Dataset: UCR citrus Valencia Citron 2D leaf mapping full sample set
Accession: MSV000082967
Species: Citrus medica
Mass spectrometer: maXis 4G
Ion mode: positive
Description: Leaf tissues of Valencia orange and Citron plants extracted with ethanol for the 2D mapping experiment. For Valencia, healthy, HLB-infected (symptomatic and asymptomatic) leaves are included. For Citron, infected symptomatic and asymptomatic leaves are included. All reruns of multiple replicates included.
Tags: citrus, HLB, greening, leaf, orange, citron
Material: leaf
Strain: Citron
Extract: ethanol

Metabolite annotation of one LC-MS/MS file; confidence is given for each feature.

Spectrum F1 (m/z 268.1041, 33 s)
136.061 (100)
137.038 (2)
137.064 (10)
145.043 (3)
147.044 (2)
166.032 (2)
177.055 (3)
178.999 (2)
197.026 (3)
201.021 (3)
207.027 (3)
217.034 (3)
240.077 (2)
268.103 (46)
Ion C10H14N5O4+, likely [M+H]+ of C10H13N5O4; structure open. Likely class: Purine nucleosides. Estimated probability 0.90.
Chance of each structure for C10H13N5O4 [M+H]+: 18% Adenosine, Nc1ncnc2c1ncn2C1OC(CO)C(O)C1O; 82% none of these

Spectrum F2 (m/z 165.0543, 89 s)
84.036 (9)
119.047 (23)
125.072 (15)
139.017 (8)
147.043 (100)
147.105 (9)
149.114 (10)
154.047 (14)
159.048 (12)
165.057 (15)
The ion is C9H9O3+. Estimated probability 1.00.

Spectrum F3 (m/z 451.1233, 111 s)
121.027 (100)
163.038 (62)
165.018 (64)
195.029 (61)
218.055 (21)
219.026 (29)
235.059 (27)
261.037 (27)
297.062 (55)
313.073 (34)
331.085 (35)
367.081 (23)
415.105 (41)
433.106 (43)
Ion C21H23O11+, likely [M+H]+ of C21H22O11; structure open. Estimated probability 0.99.
Chance of each structure for C21H22O11 [M+H]+: 44% 6C-glucosyl-2-hydroxynaringenin, O=C(CC(=O)c1c(O)cc(O)c(C2OC(CO)C(O)C(O)C2O)c1O)c1ccc(O)cc1; 16% O=C1CC(O)(c2ccc(O)cc2)Oc2c1c(O)cc(O)c2C1OC(CO)C(O)C(O)C1O; 40% none of these

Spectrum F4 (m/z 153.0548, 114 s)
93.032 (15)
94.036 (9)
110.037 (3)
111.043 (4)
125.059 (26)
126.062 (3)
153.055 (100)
[M+H]+ of C8H8O3: Vanillin, COc1cc(C=O)ccc1O. Estimated probability 0.95.
Chance of each structure for C8H8O3 [M+H]+: 95% Vanillin, COc1cc(C=O)ccc1O; 5% none of these

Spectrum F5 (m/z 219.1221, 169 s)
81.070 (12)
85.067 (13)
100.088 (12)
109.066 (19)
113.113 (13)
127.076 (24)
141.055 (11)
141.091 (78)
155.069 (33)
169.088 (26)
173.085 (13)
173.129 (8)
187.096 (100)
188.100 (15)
Ion C10H19O5+, likely [M+H]+ of C10H18O5; structure open. Estimated probability 0.95.

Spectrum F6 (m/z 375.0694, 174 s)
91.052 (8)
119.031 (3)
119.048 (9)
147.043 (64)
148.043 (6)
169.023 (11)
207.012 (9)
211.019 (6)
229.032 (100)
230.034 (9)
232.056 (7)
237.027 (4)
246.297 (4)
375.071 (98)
Ion C16H16NaO9+, likely [M+Na]+ of C16H16O9; structure open. Estimated probability 0.96.
Chance of each structure for C16H16O9 [M+Na]+: 10% COC(=O)C(CC(=O)O)C(OC(=O)C=Cc1ccc(O)cc1)C(=O)O (in silico); 9% COC(=O)CC(C(=O)O)C(OC(=O)C=Cc1ccc(O)cc1)C(=O)O; 81% none of these

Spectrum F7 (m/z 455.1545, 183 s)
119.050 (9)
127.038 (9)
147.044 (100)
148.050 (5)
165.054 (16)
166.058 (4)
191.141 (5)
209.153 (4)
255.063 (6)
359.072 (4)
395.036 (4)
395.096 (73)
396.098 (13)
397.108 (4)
Assigned ions: 395.096 C18H19O10+, 147.044 C9H7O2+. Ion C21H27O11+, likely [M+H]+ of C21H26O11; structure open. Likely class: Cinnamic acids and derivatives. Estimated probability 0.95.

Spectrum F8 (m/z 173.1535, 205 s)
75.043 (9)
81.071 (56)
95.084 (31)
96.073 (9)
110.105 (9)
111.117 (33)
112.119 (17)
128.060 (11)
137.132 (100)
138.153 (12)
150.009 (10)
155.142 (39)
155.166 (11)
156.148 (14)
Ion C10H21O2+, likely [M+H]+ of C10H20O2; structure open. Estimated probability 0.93.
Chance of each structure for C10H20O2 [M+H]+: 21% Hydroxycitronellal, CC(CC=O)CCCC(C)(C)O; 14% 2-(2,6,6-trimethyloxan-2-yl)ethanol, CC1(C)CCCC(C)(CCO)O1; 6% P-Menthane-3,8-diol, CC1CCC(C(C)(C)O)C(O)C1; 59% none of these

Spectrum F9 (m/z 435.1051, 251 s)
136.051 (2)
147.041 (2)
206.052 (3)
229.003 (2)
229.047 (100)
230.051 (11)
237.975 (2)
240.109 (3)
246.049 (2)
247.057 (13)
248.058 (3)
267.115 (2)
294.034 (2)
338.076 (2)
The ion is C22H20NaO8+. Estimated probability 0.99.

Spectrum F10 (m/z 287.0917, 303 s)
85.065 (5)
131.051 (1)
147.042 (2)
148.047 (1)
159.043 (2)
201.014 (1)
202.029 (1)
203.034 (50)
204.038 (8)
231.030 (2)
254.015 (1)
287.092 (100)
Fragment formulas: 203.034 C11H7O4+, 159.043 C10H7O2+. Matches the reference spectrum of Oxypeucedanin. Formula C16H14O5, ion [M+H]+, structure CC1(C)OC1COc1c2ccoc2cc2oc(=O)ccc12.

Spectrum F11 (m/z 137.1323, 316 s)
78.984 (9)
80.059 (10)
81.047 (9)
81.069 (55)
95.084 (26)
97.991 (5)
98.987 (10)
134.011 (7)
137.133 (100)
Main product ions: 95.084 C7H11+, 81.069 C6H9+. The ion is C10H17+. Estimated probability 1.00.

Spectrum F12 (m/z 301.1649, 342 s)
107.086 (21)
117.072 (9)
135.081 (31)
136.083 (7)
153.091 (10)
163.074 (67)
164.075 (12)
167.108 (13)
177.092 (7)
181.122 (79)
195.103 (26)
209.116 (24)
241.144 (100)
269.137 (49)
Ion C15H25O6+, likely [M+H]+ of C15H24O6; structure open. Estimated probability 0.96.

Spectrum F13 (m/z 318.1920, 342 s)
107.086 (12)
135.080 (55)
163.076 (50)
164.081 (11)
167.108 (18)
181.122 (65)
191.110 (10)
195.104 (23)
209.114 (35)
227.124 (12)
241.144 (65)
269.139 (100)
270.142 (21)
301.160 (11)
Ion C15H28NO6+, likely [M+NH4]+ of C15H24O6; structure open. Estimated probability 0.95.

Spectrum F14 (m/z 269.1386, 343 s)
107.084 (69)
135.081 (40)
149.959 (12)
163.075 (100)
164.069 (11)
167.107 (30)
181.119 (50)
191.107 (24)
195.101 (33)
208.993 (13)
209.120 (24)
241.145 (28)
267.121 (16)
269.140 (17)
The ion is C14H21O5+. Estimated probability 1.00.

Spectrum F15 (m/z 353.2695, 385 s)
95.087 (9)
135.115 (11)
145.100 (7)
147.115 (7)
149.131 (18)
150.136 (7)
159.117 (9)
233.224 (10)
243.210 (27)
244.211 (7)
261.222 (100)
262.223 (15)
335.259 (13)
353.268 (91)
The ion is C21H37O4+. Estimated probability 1.00.
